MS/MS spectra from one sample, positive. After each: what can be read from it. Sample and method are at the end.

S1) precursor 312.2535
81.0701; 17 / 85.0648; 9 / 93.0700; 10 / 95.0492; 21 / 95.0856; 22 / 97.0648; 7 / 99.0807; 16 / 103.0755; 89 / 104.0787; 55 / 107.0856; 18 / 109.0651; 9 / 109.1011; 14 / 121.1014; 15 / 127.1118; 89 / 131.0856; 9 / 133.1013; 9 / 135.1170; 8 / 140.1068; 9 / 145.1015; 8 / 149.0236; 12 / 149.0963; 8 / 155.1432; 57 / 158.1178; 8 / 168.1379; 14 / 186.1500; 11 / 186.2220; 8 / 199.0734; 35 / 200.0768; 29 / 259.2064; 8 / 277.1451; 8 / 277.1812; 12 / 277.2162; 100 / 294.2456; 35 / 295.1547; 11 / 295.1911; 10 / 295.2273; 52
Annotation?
Composition C18H34NO3+; not identified further. RT 560 s.
Peak formulas, by exact mass: 295.2273 C18H31O3+ | 277.2162 C18H29O2+ | 259.2064 C18H27O+ | 186.2220 C12H28N+ | 186.1500 C10H20NO2+ | 168.1379 C10H18NO+ | 158.1178 C8H16NO2+ | 155.1432 C10H19O+ | 149.0963 C10H13O+ | 145.1015 C11H13+ | 135.1170 C10H15+ | 133.1013 C10H13+ | 131.0856 C10H11+ | 127.1118 C8H15O+ | 121.1014 C9H13+ | 109.1011 C8H13+ | 109.0651 C7H9O+ | 107.0856 C8H11+ | 103.0755 C5H11O2+ | 99.0807 C6H11O+ | 97.0648 C6H9O+ | 95.0856 C7H11+ | 95.0492 C6H7O+ | 93.0700 C7H9+ | 85.0648 C5H9O+ | 81.0701 C6H9+

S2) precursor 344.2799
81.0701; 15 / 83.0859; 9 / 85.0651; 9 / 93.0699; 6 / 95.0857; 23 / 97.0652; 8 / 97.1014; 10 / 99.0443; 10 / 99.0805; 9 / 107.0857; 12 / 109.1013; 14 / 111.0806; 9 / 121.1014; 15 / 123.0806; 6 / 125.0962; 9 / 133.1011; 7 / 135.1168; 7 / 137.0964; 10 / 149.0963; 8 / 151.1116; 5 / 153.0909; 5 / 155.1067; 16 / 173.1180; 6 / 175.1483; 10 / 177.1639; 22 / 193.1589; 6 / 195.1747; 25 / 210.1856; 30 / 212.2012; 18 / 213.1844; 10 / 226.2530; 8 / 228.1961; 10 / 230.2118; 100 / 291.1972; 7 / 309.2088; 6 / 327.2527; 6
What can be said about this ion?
Composition C19H38NO4+; not identified further. RT 561 s.
Peak formulas, by exact mass: 327.2527 C19H35O4+ | 230.2118 C13H28NO2+ | 228.1961 C13H26NO2+ | 226.2530 C15H32N+ | 213.1844 C13H25O2+ | 212.2012 C13H26NO+ | 210.1856 C13H24NO+ | 195.1747 C13H23O+ | 177.1639 C13H21+ | 175.1483 C13H19+ | 173.1180 C9H17O3+ | 155.1067 C9H15O2+ | 153.0909 C9H13O2+ | 151.1116 C10H15O+ | 149.0963 C10H13O+ | 137.0964 C9H13O+ | 135.1168 C10H15+ | 133.1011 C10H13+ | 125.0962 C8H13O+ | 123.0806 C8H11O+ | 121.1014 C9H13+ | 111.0806 C7H11O+ | 109.1013 C8H13+ | 107.0857 C8H11+ | 99.0805 C6H11O+ | 99.0443 C5H7O2+ | 97.1014 C7H13+ | 97.0652 C6H9O+ | 95.0857 C7H11+ | 93.0699 C7H9+ | 85.0651 C5H9O+ | 83.0859 C6H11+ | 81.0701 C6H9+

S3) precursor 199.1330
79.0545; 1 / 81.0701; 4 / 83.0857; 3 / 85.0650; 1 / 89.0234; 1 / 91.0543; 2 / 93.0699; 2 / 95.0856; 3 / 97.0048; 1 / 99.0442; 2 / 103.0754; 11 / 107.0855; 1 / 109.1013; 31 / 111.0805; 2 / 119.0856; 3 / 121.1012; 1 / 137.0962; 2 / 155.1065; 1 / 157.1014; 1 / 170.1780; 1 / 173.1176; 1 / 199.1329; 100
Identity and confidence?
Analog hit: FA 9:2 | [M+H]+ | delta +44.0262 | +C2H4O. Ion C11H19O3+, neutral C11H18O3. The link is tentative. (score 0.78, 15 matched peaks). RT 562 s.
Peak formulas, by exact mass: 199.1329 C11H19O3+ (precursor) | 155.1065 C9H15O2+ | 137.0962 C9H13O+ | 119.0856 C9H11+ | 111.0805 C7H11O+ | 109.1013 C8H13+ | 107.0855 C8H11+ | 103.0754 C5H11O2+ | 99.0442 C5H7O2+ | 95.0856 C7H11+ | 93.0699 C7H9+ | 91.0543 C7H7+ | 85.0650 C5H9O+ | 83.0857 C6H11+ | 81.0701 C6H9+ | 79.0545 C6H7+

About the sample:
Source given for the study: environmental samples
Acquired on: Q Exactive
Study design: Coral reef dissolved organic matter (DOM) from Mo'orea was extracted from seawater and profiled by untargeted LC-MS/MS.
Method: Q Exactive LC-MS/MS, PPL extract
Material: seawater DOM (PPL extract)
Setting: coral reef, Mo'orea
Project: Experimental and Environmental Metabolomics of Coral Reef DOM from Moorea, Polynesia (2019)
